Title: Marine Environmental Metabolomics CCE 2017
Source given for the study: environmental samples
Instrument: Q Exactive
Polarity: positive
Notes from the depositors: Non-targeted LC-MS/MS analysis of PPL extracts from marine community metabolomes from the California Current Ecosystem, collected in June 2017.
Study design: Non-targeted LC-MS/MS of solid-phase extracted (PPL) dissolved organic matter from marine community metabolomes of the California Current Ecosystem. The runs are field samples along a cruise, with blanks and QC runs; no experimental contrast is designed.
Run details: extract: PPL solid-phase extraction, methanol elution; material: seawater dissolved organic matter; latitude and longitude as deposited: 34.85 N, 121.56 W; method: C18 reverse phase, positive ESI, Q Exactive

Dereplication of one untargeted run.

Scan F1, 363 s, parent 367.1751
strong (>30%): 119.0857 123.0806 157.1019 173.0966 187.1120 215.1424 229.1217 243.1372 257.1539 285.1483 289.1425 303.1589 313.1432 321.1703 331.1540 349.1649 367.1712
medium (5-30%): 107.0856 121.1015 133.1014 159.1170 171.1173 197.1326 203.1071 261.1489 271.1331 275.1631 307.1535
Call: Unknown.

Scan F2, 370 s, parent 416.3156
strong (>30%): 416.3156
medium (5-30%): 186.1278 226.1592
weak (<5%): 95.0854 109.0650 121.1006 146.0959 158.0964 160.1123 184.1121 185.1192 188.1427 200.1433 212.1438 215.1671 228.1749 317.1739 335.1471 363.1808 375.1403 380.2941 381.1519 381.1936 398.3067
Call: Ion formula C26H42NO3+; adduct and structure open. Estimated probability 0.91.
Peak assignments: m/z 160.1123 C11H14N+; m/z 184.1121 C13H14N+; m/z 186.1278 C13H16N+; m/z 188.1427 C13H18N+; m/z 200.1433 C14H18N+; m/z 212.1438 C15H18N+; m/z 226.1592 C16H20N+; m/z 228.1749 C16H22N+; m/z 380.2941 C26H38NO+; m/z 398.3067 C26H40NO2+; m/z 416.3156 precursor

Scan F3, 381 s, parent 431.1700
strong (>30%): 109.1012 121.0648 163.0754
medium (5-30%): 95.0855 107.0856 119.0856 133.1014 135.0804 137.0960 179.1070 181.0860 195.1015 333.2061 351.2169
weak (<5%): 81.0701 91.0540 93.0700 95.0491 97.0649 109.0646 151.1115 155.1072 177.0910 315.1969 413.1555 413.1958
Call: Best ion formula, uncertain: C23H27O8+. Another ion of the same compound would help confirm this. Estimated probability 0.70.
Peak assignments: m/z 93.0700 C7H9+; m/z 95.0491 C6H7O+; m/z 95.0855 C7H11+; m/z 107.0856 C8H11+; m/z 109.1012 C8H13+; m/z 119.0856 C9H11+; m/z 121.0648 C8H9O+; m/z 133.1014 C10H13+; m/z 135.0804 C9H11O+; m/z 137.0960 C9H13O+; m/z 163.0754 C10H11O2+; m/z 179.1070 C11H15O2+; m/z 181.0860 C10H13O3+; m/z 195.1015 C11H15O3+

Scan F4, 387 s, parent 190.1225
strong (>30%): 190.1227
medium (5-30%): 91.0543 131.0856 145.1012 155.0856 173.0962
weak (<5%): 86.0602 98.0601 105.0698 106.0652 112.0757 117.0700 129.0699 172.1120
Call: Likely formula C12H15NO ([M+H]+, ion C12H16NO+). Estimated probability 0.96.
Peak assignments: m/z 91.0543 C7H7+; m/z 98.0601 C5H8NO+; m/z 129.0699 C10H9+; m/z 131.0856 C10H11+; m/z 145.1012 C11H13+; m/z 155.0856 C12H11+; m/z 173.0962 C12H13O+; m/z 190.1227 precursor

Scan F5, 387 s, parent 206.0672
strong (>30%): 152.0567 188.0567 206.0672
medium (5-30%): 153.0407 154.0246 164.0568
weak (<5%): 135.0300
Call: Ion formula C8H8N5O2+; adduct and structure open. Likely class: Imidazopyrimidines. Estimated probability 1.00.
Peak assignments: m/z 152.0567 C5H6N5O+; m/z 153.0407 C5H5N4O2+; m/z 164.0568 C6H6N5O+; m/z 188.0567 C8H6N5O+; m/z 206.0672 precursor

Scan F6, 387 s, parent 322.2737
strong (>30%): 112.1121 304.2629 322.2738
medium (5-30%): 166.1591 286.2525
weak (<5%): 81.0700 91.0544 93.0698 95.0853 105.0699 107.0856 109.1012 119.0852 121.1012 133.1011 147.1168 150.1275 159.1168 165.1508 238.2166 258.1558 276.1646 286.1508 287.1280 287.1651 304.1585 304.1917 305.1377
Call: Ion formula C20H36NO2+; adduct and structure open. Estimated probability 1.00.
Ranked candidates for C20H35NO2 [M+H]+: CCC(O)C(C)=CCC(C)C=C1CN2CCCCC2C(C)(O)C1: 0.18; other: 0.82
Peak assignments: m/z 81.0700 C6H9+; m/z 91.0544 C7H7+; m/z 93.0698 C7H9+; m/z 95.0853 C7H11+; m/z 105.0699 C8H9+; m/z 107.0856 C8H11+; m/z 109.1012 C8H13+; m/z 112.1121 C7H14N+; m/z 119.0852 C9H11+; m/z 133.1011 C10H13+; m/z 166.1591 C11H20N+; m/z 238.2166 C15H28NO+; m/z 286.2525 C20H32N+; m/z 304.2629 C20H34NO+; m/z 322.2738 precursor

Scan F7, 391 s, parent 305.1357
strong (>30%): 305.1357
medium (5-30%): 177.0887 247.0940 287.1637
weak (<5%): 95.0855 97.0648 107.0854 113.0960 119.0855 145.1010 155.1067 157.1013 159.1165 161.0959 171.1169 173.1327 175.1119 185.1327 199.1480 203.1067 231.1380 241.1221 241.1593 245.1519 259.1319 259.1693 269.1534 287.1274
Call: Likely formula C15H22O5 ([M+Na]+, ion C15H22NaO5+). Estimated probability 0.90.
Peak assignments: m/z 95.0855 C7H11+; m/z 97.0648 C6H9O+; m/z 107.0854 C8H11+; m/z 113.0960 C7H13O+; m/z 119.0855 C9H11+; m/z 145.1010 C11H13+; m/z 155.1067 C9H15O2+; m/z 157.1013 C12H13+; m/z 159.1165 C12H15+; m/z 161.0959 C11H13O+; m/z 171.1169 C13H15+; m/z 173.1327 C13H17+; m/z 175.1119 C12H15O+; m/z 177.0887 C9H14NaO2+; m/z 185.1327 C14H17+; m/z 203.1067 C13H15O2+; m/z 231.1380 C15H19O2+; m/z 247.0940 C12H16NaO4+; m/z 305.1357 precursor

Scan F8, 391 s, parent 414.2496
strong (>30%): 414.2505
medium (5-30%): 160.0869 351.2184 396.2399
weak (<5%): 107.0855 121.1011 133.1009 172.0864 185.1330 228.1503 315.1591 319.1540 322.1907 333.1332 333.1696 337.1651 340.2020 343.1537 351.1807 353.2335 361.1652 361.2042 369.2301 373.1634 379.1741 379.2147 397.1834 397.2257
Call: Best ion formula, uncertain: C22H32N5O3+. Estimated probability 0.65.
Peak assignments: m/z 133.1009 C10H13+; m/z 160.0869 C9H10N3+; m/z 172.0864 C10H10N3+; m/z 228.1503 C14H18N3+; m/z 322.1907 C20H24N3O+; m/z 340.2020 C20H26N3O2+; m/z 351.1807 C20H23N4O2+; m/z 351.2184 C21H27N4O+; m/z 369.2301 C21H29N4O2+; m/z 396.2399 C22H30N5O2+; m/z 414.2505 precursor

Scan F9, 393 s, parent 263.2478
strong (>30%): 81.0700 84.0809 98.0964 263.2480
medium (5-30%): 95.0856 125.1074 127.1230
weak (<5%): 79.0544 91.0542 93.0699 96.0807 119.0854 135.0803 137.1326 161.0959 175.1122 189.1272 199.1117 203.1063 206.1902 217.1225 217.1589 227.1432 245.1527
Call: Ion formula C17H31N2+; adduct and structure open. Estimated probability 0.99.
Peak assignments: m/z 81.0700 C6H9+; m/z 84.0809 C5H10N+; m/z 95.0856 C7H11+; m/z 98.0964 C6H12N+; m/z 125.1074 C7H13N2+; m/z 127.1230 C7H15N2+; m/z 137.1326 C10H17+; m/z 263.2480 precursor

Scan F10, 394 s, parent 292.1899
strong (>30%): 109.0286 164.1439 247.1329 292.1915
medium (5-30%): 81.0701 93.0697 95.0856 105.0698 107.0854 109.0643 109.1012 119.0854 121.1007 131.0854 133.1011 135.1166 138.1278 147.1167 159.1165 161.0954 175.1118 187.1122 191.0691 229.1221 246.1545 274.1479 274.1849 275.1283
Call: Ion formula C17H26NO3+; adduct and structure open. Estimated probability 0.96.
Peak assignments: m/z 81.0701 C6H9+; m/z 93.0697 C7H9+; m/z 95.0856 C7H11+; m/z 105.0698 C8H9+; m/z 107.0854 C8H11+; m/z 109.0286 C6H5O2+; m/z 109.0643 C7H9O+; m/z 109.1012 C8H13+; m/z 119.0854 C9H11+; m/z 121.1007 C9H13+; m/z 131.0854 C10H11+; m/z 133.1011 C10H13+; m/z 135.1166 C10H15+; m/z 138.1278 C9H16N+; m/z 147.1167 C11H15+; m/z 159.1165 C12H15+; m/z 161.0954 C11H13O+; m/z 164.1439 C11H18N+; m/z 175.1118 C12H15O+; m/z 187.1122 C13H15O+; m/z 229.1221 C15H17O2+; m/z 247.1329 C15H19O3+; m/z 292.1915 precursor

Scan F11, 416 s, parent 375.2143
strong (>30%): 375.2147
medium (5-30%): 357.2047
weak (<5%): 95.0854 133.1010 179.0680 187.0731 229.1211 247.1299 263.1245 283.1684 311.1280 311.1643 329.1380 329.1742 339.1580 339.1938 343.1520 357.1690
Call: Likely formula C20H32O5 ([M+Na]+, ion C20H32NaO5+). Estimated probability 0.99.
Peak assignments: m/z 95.0854 C7H11+; m/z 133.1010 C10H13+; m/z 179.0680 C8H12NaO3+; m/z 187.0731 C10H12NaO2+; m/z 247.1299 C13H20NaO3+; m/z 263.1245 C13H20NaO4+; m/z 283.1684 C19H23O2+; m/z 357.2047 C20H30NaO4+; m/z 375.2147 precursor

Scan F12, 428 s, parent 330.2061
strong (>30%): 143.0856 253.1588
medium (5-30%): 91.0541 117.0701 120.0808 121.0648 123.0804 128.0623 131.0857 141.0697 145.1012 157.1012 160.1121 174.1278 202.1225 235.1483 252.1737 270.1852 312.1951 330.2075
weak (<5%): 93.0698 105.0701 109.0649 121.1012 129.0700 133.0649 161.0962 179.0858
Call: Ion formula C20H28NO3+; adduct and structure open. Estimated probability 1.00.
Peak assignments: m/z 91.0541 C7H7+; m/z 105.0701 C8H9+; m/z 109.0649 C7H9O+; m/z 117.0701 C9H9+; m/z 120.0808 C8H10N+; m/z 121.0648 C8H9O+; m/z 123.0804 C8H11O+; m/z 129.0700 C10H9+; m/z 131.0857 C10H11+; m/z 141.0697 C11H9+; m/z 143.0856 C11H11+; m/z 145.1012 C11H13+; m/z 157.1012 C12H13+; m/z 160.1121 C11H14N+; m/z 161.0962 C11H13O+; m/z 174.1278 C12H16N+; m/z 179.0858 C14H11+; m/z 202.1225 C13H16NO+; m/z 235.1483 C18H19+; m/z 252.1737 C18H22N+; m/z 253.1588 C18H21O+; m/z 270.1852 C18H24NO+; m/z 312.1951 C20H26NO2+; m/z 330.2075 precursor

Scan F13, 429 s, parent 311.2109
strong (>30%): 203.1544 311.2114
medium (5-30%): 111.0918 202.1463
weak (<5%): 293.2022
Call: Best ion formula, uncertain: C20H27N2O+. Estimated probability 0.79.
Peak assignments: m/z 111.0918 C6H11N2+; m/z 202.1463 C13H18N2+•; m/z 203.1544 C13H19N2+; m/z 311.2114 precursor

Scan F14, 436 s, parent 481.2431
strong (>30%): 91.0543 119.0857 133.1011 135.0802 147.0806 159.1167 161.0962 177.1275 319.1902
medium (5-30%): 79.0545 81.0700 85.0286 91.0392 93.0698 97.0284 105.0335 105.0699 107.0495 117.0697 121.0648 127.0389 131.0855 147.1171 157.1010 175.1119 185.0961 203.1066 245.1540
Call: Ion formula C25H37O9+; adduct and structure open. Estimated probability 0.97.
Peak assignments: m/z 79.0545 C6H7+; m/z 81.0700 C6H9+; m/z 85.0286 C4H5O2+; m/z 91.0392 C3H7O3+; m/z 91.0543 C7H7+; m/z 93.0698 C7H9+; m/z 97.0284 C5H5O2+; m/z 105.0335 C7H5O+; m/z 105.0699 C8H9+; m/z 107.0495 C7H7O+; m/z 117.0697 C9H9+; m/z 119.0857 C9H11+; m/z 121.0648 C8H9O+; m/z 127.0389 C6H7O3+; m/z 131.0855 C10H11+; m/z 133.1011 C10H13+; m/z 135.0802 C9H11O+; m/z 147.0806 C10H11O+; m/z 147.1171 C11H15+; m/z 157.1010 C12H13+; m/z 159.1167 C12H15+; m/z 161.0962 C11H13O+; m/z 175.1119 C12H15O+; m/z 177.1275 C12H17O+; m/z 185.0961 C13H13O+; m/z 203.1066 C13H15O2+; m/z 245.1540 C16H21O2+; m/z 319.1902 C19H27O4+

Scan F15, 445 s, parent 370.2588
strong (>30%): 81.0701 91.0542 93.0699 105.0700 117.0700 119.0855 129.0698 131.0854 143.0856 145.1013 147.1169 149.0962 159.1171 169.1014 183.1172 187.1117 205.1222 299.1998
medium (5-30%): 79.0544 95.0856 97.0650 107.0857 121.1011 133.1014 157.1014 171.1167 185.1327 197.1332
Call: Likely formula C20H32O5 ([M+NH4]+, ion C20H36NO5+). Estimated probability 0.93.
Ranked candidates for C20H32O5 [M+NH4]+: PGF3alpha (LMFA03010138), CCC=CCC(O)C=CC1C(O)CC(O)C1CC=CCCCC(=O)O: 0.11; other: 0.89
Peak assignments: m/z 79.0544 C6H7+; m/z 81.0701 C6H9+; m/z 91.0542 C7H7+; m/z 93.0699 C7H9+; m/z 95.0856 C7H11+; m/z 97.0650 C6H9O+; m/z 105.0700 C8H9+; m/z 107.0857 C8H11+; m/z 117.0700 C9H9+; m/z 119.0855 C9H11+; m/z 121.1011 C9H13+; m/z 129.0698 C10H9+; m/z 131.0854 C10H11+; m/z 133.1014 C10H13+; m/z 143.0856 C11H11+; m/z 145.1013 C11H13+; m/z 147.1169 C11H15+; m/z 149.0962 C10H13O+; m/z 157.1014 C12H13+; m/z 159.1171 C12H15+; m/z 169.1014 C13H13+; m/z 171.1167 C13H15+; m/z 183.1172 C14H15+; m/z 185.1327 C14H17+; m/z 187.1117 C13H15O+; m/z 197.1332 C15H17+; m/z 299.1998 C20H27O2+

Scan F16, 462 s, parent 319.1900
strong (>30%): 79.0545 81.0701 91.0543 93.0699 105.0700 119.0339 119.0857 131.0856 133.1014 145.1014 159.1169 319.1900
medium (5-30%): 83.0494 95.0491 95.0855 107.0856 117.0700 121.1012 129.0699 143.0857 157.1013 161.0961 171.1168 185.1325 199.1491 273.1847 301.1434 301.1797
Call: Ion formula C19H27O4+; adduct and structure open. Estimated probability 0.99.
Peak assignments: m/z 79.0545 C6H7+; m/z 81.0701 C6H9+; m/z 83.0494 C5H7O+; m/z 91.0543 C7H7+; m/z 93.0699 C7H9+; m/z 95.0491 C6H7O+; m/z 95.0855 C7H11+; m/z 105.0700 C8H9+; m/z 107.0856 C8H11+; m/z 117.0700 C9H9+; m/z 119.0339 C4H7O4+; m/z 119.0857 C9H11+; m/z 121.1012 C9H13+; m/z 129.0699 C10H9+; m/z 131.0856 C10H11+; m/z 133.1014 C10H13+; m/z 143.0857 C11H11+; m/z 145.1014 C11H13+; m/z 157.1013 C12H13+; m/z 159.1169 C12H15+; m/z 161.0961 C11H13O+; m/z 171.1168 C13H15+; m/z 185.1325 C14H17+; m/z 199.1491 C15H19+; m/z 273.1847 C18H25O2+; m/z 301.1797 C19H25O3+; m/z 319.1900 precursor

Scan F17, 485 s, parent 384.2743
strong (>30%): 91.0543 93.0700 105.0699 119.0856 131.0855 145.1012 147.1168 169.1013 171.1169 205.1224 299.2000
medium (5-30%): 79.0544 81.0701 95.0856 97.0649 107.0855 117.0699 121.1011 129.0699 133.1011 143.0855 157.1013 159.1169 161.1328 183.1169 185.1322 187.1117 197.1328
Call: Likely formula C21H34O5 ([M+NH4]+, ion C21H38NO5+). Estimated probability 0.99.
Peak assignments: m/z 79.0544 C6H7+; m/z 81.0701 C6H9+; m/z 91.0543 C7H7+; m/z 93.0700 C7H9+; m/z 95.0856 C7H11+; m/z 97.0649 C6H9O+; m/z 105.0699 C8H9+; m/z 107.0855 C8H11+; m/z 117.0699 C9H9+; m/z 119.0856 C9H11+; m/z 121.1011 C9H13+; m/z 129.0699 C10H9+; m/z 131.0855 C10H11+; m/z 133.1011 C10H13+; m/z 143.0855 C11H11+; m/z 145.1012 C11H13+; m/z 147.1168 C11H15+; m/z 157.1013 C12H13+; m/z 159.1169 C12H15+; m/z 161.1328 C12H17+; m/z 169.1013 C13H13+; m/z 171.1169 C13H15+; m/z 183.1169 C14H15+; m/z 185.1322 C14H17+; m/z 187.1117 C13H15O+; m/z 197.1328 C15H17+; m/z 205.1224 C13H17O2+; m/z 299.2000 C20H27O2+

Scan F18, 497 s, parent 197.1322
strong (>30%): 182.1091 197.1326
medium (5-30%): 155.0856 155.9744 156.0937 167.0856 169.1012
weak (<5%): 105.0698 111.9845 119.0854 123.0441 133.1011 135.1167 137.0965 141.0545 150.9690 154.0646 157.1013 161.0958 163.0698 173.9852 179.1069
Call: Ion formula C15H17+; adduct and structure open. Estimated probability 1.00.
Peak assignments: m/z 119.0854 C9H11+; m/z 133.1011 C10H13+; m/z 155.0856 C12H11+; m/z 156.0937 C12H12+•; m/z 157.1013 C12H13+; m/z 167.0856 C13H11+; m/z 169.1012 C13H13+; m/z 182.1091 C14H14+•; m/z 197.1326 precursor

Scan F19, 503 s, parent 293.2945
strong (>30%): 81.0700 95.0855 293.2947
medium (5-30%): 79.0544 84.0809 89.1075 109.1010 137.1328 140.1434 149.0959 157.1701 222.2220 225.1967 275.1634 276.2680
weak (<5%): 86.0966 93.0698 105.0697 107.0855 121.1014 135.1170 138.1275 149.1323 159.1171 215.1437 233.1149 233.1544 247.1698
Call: Likely formula C19H36N2 ([M+H]+, ion C19H37N2+). Estimated probability 0.86.
Peak assignments: m/z 79.0544 C6H7+; m/z 81.0700 C6H9+; m/z 84.0809 C5H10N+; m/z 86.0966 C5H12N+; m/z 89.1075 C4H13N2+; m/z 95.0855 C7H11+; m/z 107.0855 C8H11+; m/z 109.1010 C8H13+; m/z 121.1014 C9H13+; m/z 135.1170 C10H15+; m/z 137.1328 C10H17+; m/z 138.1275 C9H16N+; m/z 140.1434 C9H18N+; m/z 157.1701 C9H21N2+; m/z 222.2220 C15H28N+; m/z 276.2680 C19H34N+; m/z 293.2947 precursor

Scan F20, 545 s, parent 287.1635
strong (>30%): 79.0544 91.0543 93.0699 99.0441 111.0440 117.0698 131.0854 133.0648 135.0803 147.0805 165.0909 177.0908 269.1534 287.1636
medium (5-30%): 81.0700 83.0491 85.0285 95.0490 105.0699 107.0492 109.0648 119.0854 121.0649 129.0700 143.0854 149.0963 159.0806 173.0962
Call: Ion formula C18H23O3+; adduct and structure open. Estimated probability 0.95.
Peak assignments: m/z 79.0544 C6H7+; m/z 81.0700 C6H9+; m/z 83.0491 C5H7O+; m/z 85.0285 C4H5O2+; m/z 91.0543 C7H7+; m/z 93.0699 C7H9+; m/z 95.0490 C6H7O+; m/z 99.0441 C5H7O2+; m/z 105.0699 C8H9+; m/z 107.0492 C7H7O+; m/z 109.0648 C7H9O+; m/z 111.0440 C6H7O2+; m/z 117.0698 C9H9+; m/z 119.0854 C9H11+; m/z 121.0649 C8H9O+; m/z 129.0700 C10H9+; m/z 131.0854 C10H11+; m/z 133.0648 C9H9O+; m/z 135.0803 C9H11O+; m/z 143.0854 C11H11+; m/z 147.0805 C10H11O+; m/z 149.0963 C10H13O+; m/z 159.0806 C11H11O+; m/z 165.0909 C10H13O2+; m/z 173.0962 C12H13O+; m/z 177.0908 C11H13O2+; m/z 269.1534 C18H21O2+; m/z 287.1636 precursor
